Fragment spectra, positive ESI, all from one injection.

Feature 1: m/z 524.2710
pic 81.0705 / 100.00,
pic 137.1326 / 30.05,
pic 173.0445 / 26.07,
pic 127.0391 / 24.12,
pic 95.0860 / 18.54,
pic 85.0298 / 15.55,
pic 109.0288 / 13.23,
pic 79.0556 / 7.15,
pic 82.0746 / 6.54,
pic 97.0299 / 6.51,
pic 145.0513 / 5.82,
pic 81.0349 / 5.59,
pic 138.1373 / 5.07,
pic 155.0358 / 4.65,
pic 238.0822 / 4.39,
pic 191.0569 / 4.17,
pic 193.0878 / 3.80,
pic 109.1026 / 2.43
Fragment formulas: 137.1326 C10H17+, 81.0705 C6H9+. Ion C23H42NO12+, likely [M+NH4]+ of C23H38O12; structure open. (p = 0.97). Elutes at 202 s.

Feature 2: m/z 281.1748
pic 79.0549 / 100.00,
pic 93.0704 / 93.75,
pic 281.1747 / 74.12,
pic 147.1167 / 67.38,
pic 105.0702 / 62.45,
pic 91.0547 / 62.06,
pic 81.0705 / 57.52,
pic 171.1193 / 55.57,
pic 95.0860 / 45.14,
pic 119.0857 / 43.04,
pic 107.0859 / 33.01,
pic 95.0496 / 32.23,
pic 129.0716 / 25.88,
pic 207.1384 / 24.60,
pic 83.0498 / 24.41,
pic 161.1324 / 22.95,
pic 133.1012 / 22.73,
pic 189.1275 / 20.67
Assigned ions: 93.0704 C7H9+, 79.0549 C6H7+. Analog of 3-methylidene-4-[(E)-3-methyl-4-(4-methyl-5-oxooxolan-2-yl)but-2-enyl]oxolan-2-one (C=C1C(=O)OCC1CC=C(C)CC1CC(C)C(=O)O1); mass difference +16.0313, +CH4. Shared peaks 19, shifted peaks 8. So [M+H]+ of C16H24O4. The link is tentative. Elutes at 203 s.

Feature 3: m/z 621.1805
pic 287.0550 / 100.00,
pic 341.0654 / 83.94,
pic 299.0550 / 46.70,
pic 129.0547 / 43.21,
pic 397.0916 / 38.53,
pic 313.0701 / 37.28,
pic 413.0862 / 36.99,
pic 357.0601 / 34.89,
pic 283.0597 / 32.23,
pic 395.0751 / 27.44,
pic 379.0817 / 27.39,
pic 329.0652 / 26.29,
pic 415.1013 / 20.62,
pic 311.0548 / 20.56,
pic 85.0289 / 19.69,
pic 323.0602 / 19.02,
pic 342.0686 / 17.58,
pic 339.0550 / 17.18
Ion C29H33O15+, likely [M+H]+ of C29H32O15; structure open. (p = 0.96). Elutes at 203 s.

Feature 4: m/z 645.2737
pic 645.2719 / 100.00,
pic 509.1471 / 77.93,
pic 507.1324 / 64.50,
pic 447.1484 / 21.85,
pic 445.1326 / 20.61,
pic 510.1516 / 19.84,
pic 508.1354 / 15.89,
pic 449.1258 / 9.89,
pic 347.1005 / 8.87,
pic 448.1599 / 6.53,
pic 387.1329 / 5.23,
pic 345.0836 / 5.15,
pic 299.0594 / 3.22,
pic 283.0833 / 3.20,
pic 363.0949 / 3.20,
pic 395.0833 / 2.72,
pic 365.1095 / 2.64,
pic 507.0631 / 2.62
Assigned ions: 509.1471 C18H30NaO15+, 449.1258 C16H26NaO13+, 365.1095 C14H21O11+, 345.0836 C14H17O10+. Level 3: related to the [M+Na]+ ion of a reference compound, C=CC(C)(CCC=C(C)C(=O)OC)OC1OC(COC(=O)CC(C)(O)CC(=O)O)C(OC2OC(CO)C(O)C(O)C2O)C(O)C1O, with -CO2 (-43.9898 Da). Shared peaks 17, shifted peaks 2. So [M+Na]+ of C28H46O15. Suggests a carboxyl group missing. Treat the relationship as a lead only. Elutes at 210 s.

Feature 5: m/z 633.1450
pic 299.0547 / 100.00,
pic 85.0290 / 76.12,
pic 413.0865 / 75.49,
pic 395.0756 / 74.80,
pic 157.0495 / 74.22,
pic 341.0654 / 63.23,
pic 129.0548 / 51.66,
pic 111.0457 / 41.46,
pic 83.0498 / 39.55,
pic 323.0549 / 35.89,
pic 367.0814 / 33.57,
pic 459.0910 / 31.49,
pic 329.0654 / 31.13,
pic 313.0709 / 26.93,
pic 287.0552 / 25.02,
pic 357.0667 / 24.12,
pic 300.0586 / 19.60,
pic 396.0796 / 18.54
Fragment formulas: 413.0865 C21H17O9+, 395.0756 C21H15O8+, 341.0654 C18H13O7+, 299.0547 C16H11O6+, 157.0495 C7H9O4+, 85.0290 C4H5O2+. Ion C29H29O16+, likely [M+H]+ of C29H28O16; structure open. (p = 0.87). Elutes at 210 s.

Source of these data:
Source: Zea mays
Acquired on: Q-Exactive
Study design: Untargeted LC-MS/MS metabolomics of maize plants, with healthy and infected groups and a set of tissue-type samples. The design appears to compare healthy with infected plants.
Health: healthy
Method: Q-Exactive LC-MS/MS
Dataset: 3D-Maize I
Accession: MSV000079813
